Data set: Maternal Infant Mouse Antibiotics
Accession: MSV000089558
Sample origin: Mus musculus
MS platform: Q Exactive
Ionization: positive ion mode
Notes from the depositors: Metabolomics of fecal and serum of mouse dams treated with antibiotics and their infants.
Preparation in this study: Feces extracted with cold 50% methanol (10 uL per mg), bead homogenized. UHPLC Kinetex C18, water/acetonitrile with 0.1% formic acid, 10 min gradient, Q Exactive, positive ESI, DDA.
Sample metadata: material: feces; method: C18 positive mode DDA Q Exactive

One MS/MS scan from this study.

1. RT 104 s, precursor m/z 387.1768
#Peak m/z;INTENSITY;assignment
121.029;100;C7H5O2+
177.055;84;C10H9O3+
243.134;65;C11H19N2O4+
192.066;46;C10H10NO3+
195.065;45;C10H11O4+
86.097;42;C5H12N+
97.029;41;C5H5O2+
197.129;41;C10H17N2O2+
132.102;29;C6H14NO2+
145.029;16;C9H5O2+
351.155;14;C17H23N2O6+ (loss of 2 H2O)
84.045;13;C4H6NO+
141.018;12;C6H5O4+
321.146;11;C16H21N2O5+ (loss of CH6O3)
72.081;10;C4H10N+
85.029;10;C4H5O2+
70.065;10;C4H8N+
213.076;9;C10H13O5+
148.043;8;
69.070;8;C5H9+
162.055;8;C9H8NO2+
244.137;8;
369.165;7;
164.071;7;C9H10NO2+
163.076;6;C10H11O2+
109.028;6;C6H5O2+
116.071;6;C5H10NO2+
220.060;6;
74.060;5;C3H8NO+
208.061;5;C10H10NO4+
379.755;5;
127.039;5;C6H7O3+
305.150;5;C16H21N2O4+ (loss of CH6O4)
385.255;5;
202.054;5;
343.659;4;
Ion formula probably C17H27N2O8+. Another ion of the same compound would help confirm this.
